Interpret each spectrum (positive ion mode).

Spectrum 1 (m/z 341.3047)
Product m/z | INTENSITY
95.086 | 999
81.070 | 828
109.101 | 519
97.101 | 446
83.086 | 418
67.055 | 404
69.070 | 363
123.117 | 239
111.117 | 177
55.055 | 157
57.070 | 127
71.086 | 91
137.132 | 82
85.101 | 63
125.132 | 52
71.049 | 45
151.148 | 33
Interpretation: Composition C21H41O3+; not identified further. Confidence 1.00. Elutes at 6.6 min.
Fragment ions: 55.055 = C4H7+; 57.070 = C4H9+; 67.055 = C5H7+; 69.070 = C5H9+; 71.049 = C4H7O+; 71.086 = C5H11+; 81.070 = C6H9+; 83.086 = C6H11+; 85.101 = C6H13+; 95.086 = C7H11+; 97.101 = C7H13+; 109.101 = C8H13+; 111.117 = C8H15+; 123.117 = C9H15+; 125.132 = C9H17+; 137.132 = C10H17+

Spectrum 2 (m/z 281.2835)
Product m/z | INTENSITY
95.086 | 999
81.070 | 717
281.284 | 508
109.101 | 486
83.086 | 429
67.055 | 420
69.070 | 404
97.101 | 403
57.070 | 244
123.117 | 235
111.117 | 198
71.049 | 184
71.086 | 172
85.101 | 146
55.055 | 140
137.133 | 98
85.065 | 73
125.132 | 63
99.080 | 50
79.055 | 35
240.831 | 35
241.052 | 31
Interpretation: Composition C19H37O+; not identified further. Confidence 1.00. Elutes at 6.6 min.
Fragment ions: 55.055 = C4H7+; 57.070 = C4H9+; 67.055 = C5H7+; 69.070 = C5H9+; 71.049 = C4H7O+; 71.086 = C5H11+; 81.070 = C6H9+; 83.086 = C6H11+; 85.065 = C5H9O+; 85.101 = C6H13+; 95.086 = C7H11+; 97.101 = C7H13+; 99.080 = C6H11O+; 109.101 = C8H13+; 111.117 = C8H15+; 123.117 = C9H15+; 125.132 = C9H17+; 137.133 = C10H17+; 281.284 = C19H37O+ precursor

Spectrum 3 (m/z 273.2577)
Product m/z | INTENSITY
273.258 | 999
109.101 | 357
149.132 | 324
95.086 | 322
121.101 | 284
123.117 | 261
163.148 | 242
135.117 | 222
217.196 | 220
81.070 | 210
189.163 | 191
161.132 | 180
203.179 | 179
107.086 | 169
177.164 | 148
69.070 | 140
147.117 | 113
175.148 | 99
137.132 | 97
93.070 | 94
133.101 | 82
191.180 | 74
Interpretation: Composition C20H33+; not identified further. Confidence 1.00. Elutes at 6.7 min.
Fragment ions: 69.070 = C5H9+; 81.070 = C6H9+; 93.070 = C7H9+; 95.086 = C7H11+; 107.086 = C8H11+; 109.101 = C8H13+; 121.101 = C9H13+; 123.117 = C9H15+; 133.101 = C10H13+; 135.117 = C10H15+; 137.132 = C10H17+; 147.117 = C11H15+; 149.132 = C11H17+; 161.132 = C12H17+; 163.148 = C12H19+; 175.148 = C13H19+; 177.164 = C13H21+; 189.163 = C14H21+; 191.180 = C14H23+; 203.179 = C15H23+; 217.196 = C16H25+; 273.258 = C20H33+ precursor

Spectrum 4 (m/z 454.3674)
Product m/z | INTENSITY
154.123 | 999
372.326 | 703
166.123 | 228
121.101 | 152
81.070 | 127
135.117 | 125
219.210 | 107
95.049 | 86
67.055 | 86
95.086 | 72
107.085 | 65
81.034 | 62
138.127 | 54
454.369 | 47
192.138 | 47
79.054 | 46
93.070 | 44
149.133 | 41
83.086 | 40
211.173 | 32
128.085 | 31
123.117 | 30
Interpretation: Composition C30H48NO2+; not identified further. Confidence 0.99. Elutes at 6.7 min.
Fragment ions: 67.055 = C5H7+; 79.054 = C6H7+; 81.034 = C5H5O+; 81.070 = C6H9+; 83.086 = C6H11+; 93.070 = C7H9+; 95.049 = C6H7O+; 95.086 = C7H11+; 107.085 = C8H11+; 121.101 = C9H13+; 135.117 = C10H15+; 138.127 = C9H16N+; 149.133 = C11H17+; 154.123 = C9H16NO+; 166.123 = C10H16NO+; 192.138 = C12H18NO+; 219.210 = C16H27+; 372.326 = C25H42NO+; 454.369 = C30H48NO2+ precursor

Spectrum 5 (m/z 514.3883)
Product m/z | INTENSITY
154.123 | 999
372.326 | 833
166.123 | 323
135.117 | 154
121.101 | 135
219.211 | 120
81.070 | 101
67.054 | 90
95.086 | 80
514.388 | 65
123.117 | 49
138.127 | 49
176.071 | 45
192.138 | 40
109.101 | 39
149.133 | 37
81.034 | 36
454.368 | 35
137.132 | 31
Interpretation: Composition C32H52NO4+; not identified further. This ion alone may not settle the call. Confidence 0.92. Elutes at 6.7 min.
Fragment ions: 67.054 = C5H7+; 81.070 = C6H9+; 95.086 = C7H11+; 121.101 = C9H13+; 123.117 = C9H15+; 135.117 = C10H15+; 138.127 = C9H16N+; 154.123 = C9H16NO+; 166.123 = C10H16NO+; 176.071 = C10H10NO2+; 219.211 = C16H27+; 372.326 = C25H42NO+; 514.388 = C32H52NO4+ precursor

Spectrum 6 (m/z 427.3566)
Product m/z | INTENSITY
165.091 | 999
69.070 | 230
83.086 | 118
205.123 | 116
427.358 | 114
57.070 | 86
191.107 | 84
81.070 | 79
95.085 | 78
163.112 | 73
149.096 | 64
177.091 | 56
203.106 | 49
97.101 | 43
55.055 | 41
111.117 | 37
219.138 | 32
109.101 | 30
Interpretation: Composition C29H47O2+; not identified further. Likely class: Prenol lipids. Confidence 0.99. Elutes at 6.7 min.
Fragment ions: 55.055 = C4H7+; 57.070 = C4H9+; 69.070 = C5H9+; 81.070 = C6H9+; 83.086 = C6H11+; 95.085 = C7H11+; 97.101 = C7H13+; 149.096 = C10H13O+; 163.112 = C11H15O+; 165.091 = C10H13O2+; 177.091 = C11H13O2+; 191.107 = C12H15O2+; 203.106 = C13H15O2+; 205.123 = C13H17O2+; 427.358 = C29H47O2+ precursor

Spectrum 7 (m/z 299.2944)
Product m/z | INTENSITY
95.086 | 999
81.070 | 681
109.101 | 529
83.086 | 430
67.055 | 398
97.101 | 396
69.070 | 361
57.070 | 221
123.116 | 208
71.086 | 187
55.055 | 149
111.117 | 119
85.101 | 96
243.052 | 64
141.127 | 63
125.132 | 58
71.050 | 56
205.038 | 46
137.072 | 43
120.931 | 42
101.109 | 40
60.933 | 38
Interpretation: Ion C19H39O2+, likely [M+H]+ of C19H38O2; structure open. Confidence 0.86. Elutes at 6.7 min.
Structure candidates for C19H38O2 [M+H]+, most likely first: 0.07 nonadec-10-ene-1,2-diol, CCCCCCCCC=CCCCCCCCC(O)CO; 0.05 10-hydroxynonadecan-2-one, CCCCCCCCCC(O)CCCCCCCC(C)=O; 0.88 something else
Fragment ions: 55.055 = C4H7+; 57.070 = C4H9+; 67.055 = C5H7+; 69.070 = C5H9+; 71.050 = C4H7O+; 71.086 = C5H11+; 81.070 = C6H9+; 83.086 = C6H11+; 85.101 = C6H13+; 95.086 = C7H11+; 97.101 = C7H13+; 109.101 = C8H13+; 111.117 = C8H15+; 123.116 = C9H15+; 125.132 = C9H17+; 141.127 = C9H17O+

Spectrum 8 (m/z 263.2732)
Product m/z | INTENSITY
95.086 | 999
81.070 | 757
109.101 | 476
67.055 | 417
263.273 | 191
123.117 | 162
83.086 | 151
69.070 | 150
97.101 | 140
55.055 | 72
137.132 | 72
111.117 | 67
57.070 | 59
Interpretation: Composition C19H35+; not identified further. Confidence 0.99. Elutes at 6.7 min.
Fragment ions: 55.055 = C4H7+; 57.070 = C4H9+; 67.055 = C5H7+; 69.070 = C5H9+; 81.070 = C6H9+; 83.086 = C6H11+; 95.086 = C7H11+; 97.101 = C7H13+; 109.101 = C8H13+; 111.117 = C8H15+; 123.117 = C9H15+; 137.132 = C10H17+; 263.273 = C19H35+ precursor

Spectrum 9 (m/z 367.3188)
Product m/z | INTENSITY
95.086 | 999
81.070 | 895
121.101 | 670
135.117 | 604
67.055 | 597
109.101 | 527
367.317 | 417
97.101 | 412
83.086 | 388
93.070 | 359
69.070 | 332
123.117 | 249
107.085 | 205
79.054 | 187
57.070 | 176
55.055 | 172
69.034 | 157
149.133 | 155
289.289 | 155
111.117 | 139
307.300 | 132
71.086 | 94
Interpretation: Composition C23H43O3+; not identified further. Confidence 0.99. Elutes at 6.8 min.
Fragment ions: 55.055 = C4H7+; 57.070 = C4H9+; 67.055 = C5H7+; 69.034 = C4H5O+; 69.070 = C5H9+; 71.086 = C5H11+; 79.054 = C6H7+; 81.070 = C6H9+; 83.086 = C6H11+; 93.070 = C7H9+; 95.086 = C7H11+; 97.101 = C7H13+; 107.085 = C8H11+; 109.101 = C8H13+; 111.117 = C8H15+; 121.101 = C9H13+; 123.117 = C9H15+; 135.117 = C10H15+; 149.133 = C11H17+; 289.289 = C21H37+; 307.300 = C21H39O+; 367.317 = C23H43O3+ precursor

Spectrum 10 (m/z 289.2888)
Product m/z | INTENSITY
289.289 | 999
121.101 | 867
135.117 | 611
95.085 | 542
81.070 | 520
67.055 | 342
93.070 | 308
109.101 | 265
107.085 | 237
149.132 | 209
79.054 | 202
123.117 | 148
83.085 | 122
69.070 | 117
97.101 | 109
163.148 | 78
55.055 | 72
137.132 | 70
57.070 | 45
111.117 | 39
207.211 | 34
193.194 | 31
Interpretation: Composition C21H37+; not identified further. Confidence 1.00. Elutes at 6.8 min.
Fragment ions: 55.055 = C4H7+; 57.070 = C4H9+; 67.055 = C5H7+; 69.070 = C5H9+; 79.054 = C6H7+; 81.070 = C6H9+; 83.085 = C6H11+; 93.070 = C7H9+; 95.085 = C7H11+; 97.101 = C7H13+; 107.085 = C8H11+; 109.101 = C8H13+; 111.117 = C8H15+; 121.101 = C9H13+; 123.117 = C9H15+; 135.117 = C10H15+; 137.132 = C10H17+; 149.132 = C11H17+; 163.148 = C12H19+; 289.289 = C21H37+ precursor

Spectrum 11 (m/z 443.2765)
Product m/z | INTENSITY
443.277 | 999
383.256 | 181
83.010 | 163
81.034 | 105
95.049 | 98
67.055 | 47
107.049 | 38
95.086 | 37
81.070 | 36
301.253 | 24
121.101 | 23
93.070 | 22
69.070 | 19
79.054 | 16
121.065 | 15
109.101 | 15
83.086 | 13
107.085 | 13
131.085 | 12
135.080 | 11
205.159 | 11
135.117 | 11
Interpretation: Ion C25H40NaO5+, likely [M+Na]+ of C25H40O5; structure open. Confidence 0.99. Elutes at 6.8 min.
Fragment ions: 67.055 = C5H7+; 69.070 = C5H9+; 79.054 = C6H7+; 81.034 = C5H5O+; 81.070 = C6H9+; 83.010 = C2H4NaO2+; 83.086 = C6H11+; 93.070 = C7H9+; 95.049 = C6H7O+; 95.086 = C7H11+; 107.049 = C7H7O+; 107.085 = C8H11+; 109.101 = C8H13+; 121.065 = C8H9O+; 121.101 = C9H13+; 131.085 = C10H11+; 135.080 = C9H11O+; 135.117 = C10H15+; 205.159 = C14H21O+; 301.253 = C21H33O+; 383.256 = C23H36NaO3+; 443.277 = C25H40NaO5+ precursor

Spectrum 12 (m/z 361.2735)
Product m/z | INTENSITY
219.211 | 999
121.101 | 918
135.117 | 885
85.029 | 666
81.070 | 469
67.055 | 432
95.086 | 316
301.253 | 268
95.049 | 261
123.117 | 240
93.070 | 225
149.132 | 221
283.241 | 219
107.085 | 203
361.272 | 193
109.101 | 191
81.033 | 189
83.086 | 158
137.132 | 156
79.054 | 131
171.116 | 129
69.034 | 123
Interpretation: Composition C23H37O3+; not identified further. Confidence 1.00. Elutes at 6.8 min.
Fragment ions: 67.055 = C5H7+; 69.034 = C4H5O+; 79.054 = C6H7+; 81.033 = C5H5O+; 81.070 = C6H9+; 83.086 = C6H11+; 85.029 = C4H5O2+; 93.070 = C7H9+; 95.049 = C6H7O+; 95.086 = C7H11+; 107.085 = C8H11+; 109.101 = C8H13+; 121.101 = C9H13+; 123.117 = C9H15+; 135.117 = C10H15+; 137.132 = C10H17+; 149.132 = C11H17+; 171.116 = C13H15+; 219.211 = C16H27+; 283.241 = C21H31+; 301.253 = C21H33O+; 361.272 = C23H37O3+ precursor

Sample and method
Sample origin: Homo sapiens
Instrument: Q Exactive
Study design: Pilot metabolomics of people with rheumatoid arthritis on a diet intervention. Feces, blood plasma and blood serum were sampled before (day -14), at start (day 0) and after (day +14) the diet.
Run details: material: feces; treatment: Rox diet; time: 14 days after diet start; clinical group: rheumatoid arthritis
Title: Pilot Data - Human Rheumatoid arthritis
